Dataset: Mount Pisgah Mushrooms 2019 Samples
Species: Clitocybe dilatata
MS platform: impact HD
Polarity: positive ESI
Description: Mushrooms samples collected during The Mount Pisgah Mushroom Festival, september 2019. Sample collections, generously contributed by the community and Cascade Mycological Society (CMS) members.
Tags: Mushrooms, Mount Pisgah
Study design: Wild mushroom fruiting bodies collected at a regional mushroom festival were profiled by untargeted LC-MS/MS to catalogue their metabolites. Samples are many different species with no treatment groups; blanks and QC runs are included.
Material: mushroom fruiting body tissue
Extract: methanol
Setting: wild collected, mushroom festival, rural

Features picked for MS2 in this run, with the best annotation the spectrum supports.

{"Spectrum": "F1", "ParentMz": 584.2056, "PrecursorCharge": "1+", "RtSec": 111, "ions": [[147.0346,43,"C8H4FN2+"],[149.0516,8,"C8H6FN2+"],[156.0586,7],[177.0128,12],[181.0279,9],[199.0515,7,"C8H8FN2O3+"],[208.9882,6],[231.0264,34],[232.0310,6],[245.0741,6],[254.0436,9],[256.0800,10],[274.0939,19],[286.1039,11],[288.0544,6],[292.1046,11],[293.0870,10,"C12H13N4O5+"],[296.0605,6],[308.0608,6],[325.0893,100,"C20H10FN4+"],[326.0927,12],[327.0861,12],[379.1034,11,"C19H15N4O5+"],[386.1223,7,"C16H16N7O5+"],[391.0979,6],[404.1317,6,"C25H15FN5+"],[421.1535,8],[422.1518,7,"C24H17FN7+"],[436.1231,7],[437.1463,16],[454.1364,23,"C24H18N6O4+•"],[455.1433,7,"C28H16FN6+"],[509.1690,6],[566.1948,11,"C30H25FN7O4+ (H2O lost)"],[567.1983,7],[584.2100,13,"C30H27FN7O5+ precursor"]]}
Assignment: Formula C30H26FN7O5 ([M+H]+), rings plus double bonds: 21. No structure assigned.

{"Spectrum": "F2", "ParentMz": 697.4832, "PrecursorCharge": "1+", "RtSec": 388, "ions": [[81.0403,5],[93.0432,2],[95.0567,10],[107.0590,3],[109.0738,7],[120.9405,6],[121.0752,5],[123.0913,7],[133.0775,2],[135.0898,4],[137.1104,3],[154.9874,5],[161.1111,6],[175.1281,5],[245.2085,4],[263.2229,19,"C14H31O4+"],[264.2235,4],[265.2368,2],[319.2529,4],[337.2624,15],[338.2671,3],[417.2307,3],[525.4585,4],[543.4707,3],[559.4784,2],[575.5088,10],[576.5215,3],[597.4844,20,"C39H65O4+ (H5O4P lost)"],[598.4820,5],[599.5030,100,"C39H67O4+ (H3PO4 lost)"],[600.5044,49],[601.5081,10],[602.5253,4],[603.5259,2],[695.4647,4],[697.4747,3,"C39H70O8P+ precursor"]]}
Assignment: C39H70O8P+; most likely C39H69O8P as [M+H]+. No structure assigned. Class: Glycerophospholipids. Confidence 0.93.

{"Spectrum": "F3", "ParentMz": 697.4818, "PrecursorCharge": "1+", "RtSec": 389, "ions": [[67.0224,3],[81.0375,3],[93.0404,6],[95.0562,13],[105.0412,3],[107.0574,3],[109.0743,4],[120.9412,3],[123.0922,8],[133.0774,3],[135.0932,5],[137.1051,3],[147.0953,5],[149.1085,4],[154.9871,7],[161.1136,6],[163.1255,7],[173.0015,3],[209.0630,3],[245.2110,10,"C14H29O3+"],[263.2219,26,"C14H31O4+"],[264.2271,3],[319.2476,3],[337.2607,14],[338.2712,4],[575.5044,10,"C37H67O4+"],[576.5067,7],[597.4824,17],[599.5026,100,"C39H67O4+ (H3PO4 lost)"],[600.5070,46],[601.5104,13],[602.5231,5],[694.4838,3],[695.3895,3],[695.4694,7],[697.4742,4]]}
Assignment: C39H70O8P+; most likely C39H69O8P as [M+H]+. No structure assigned. Class: Glycerophospholipids. Confidence 0.93.

{"Spectrum": "F4", "ParentMz": 697.4834, "PrecursorCharge": "1+", "RtSec": 391, "ions": [[81.0394,6],[95.0566,8],[105.0441,2],[107.0580,4],[109.0724,7],[111.0916,2],[120.9387,4],[121.0726,2],[123.0916,2],[133.0759,2],[135.0914,3],[137.1063,7],[151.1247,2],[154.9855,3],[163.1269,6],[172.9986,2],[239.2203,2],[245.2098,6,"C14H29O3+"],[263.2216,19,"C14H31O4+"],[264.2291,3],[265.2354,2],[337.2627,20],[338.2668,5],[575.5021,8,"C37H67O4+"],[576.4997,2],[597.4846,15,"C39H65O4+ (H5O4P lost)"],[598.4921,4],[599.5023,100,"C39H67O4+ (H3PO4 lost)"],[600.5054,44],[601.5148,13],[602.5217,3],[695.4653,6],[697.4795,4,"C39H70O8P+ precursor"]]}
Assignment: C39H70O8P+; most likely C39H69O8P as [M+H]+. No structure assigned. Class: Glycerophospholipids. Confidence 0.93.

{"Spectrum": "F5", "ParentMz": 697.4821, "PrecursorCharge": "1+", "RtSec": 393, "ions": [[81.0393,11],[83.0550,4],[95.0563,7],[98.9557,4],[109.0736,4],[119.0591,3],[120.9412,3],[123.0901,4],[124.0941,3],[137.1071,6],[147.0952,4],[149.1109,4],[154.9916,6],[172.9999,3],[175.1286,4],[184.0542,2],[193.1404,3],[245.2087,6],[261.2054,3],[263.2221,25,"C14H31O4+"],[264.2256,4],[267.1039,3],[319.2501,4],[337.2642,23],[338.2711,5],[575.5042,15,"C37H67O4+"],[576.5162,4],[597.4865,27,"C39H65O4+ (H5O4P lost)"],[598.4833,3],[599.5025,100,"C39H67O4+ (H3PO4 lost)"],[600.5089,42,"C39H68O4+•"],[601.5142,18],[602.5269,3],[603.5468,3],[694.4596,3],[695.4624,8]]}
Assignment: C39H70O8P+; most likely C39H69O8P as [M+H]+. No structure assigned. Class: Glycerophospholipids. Confidence 0.92.
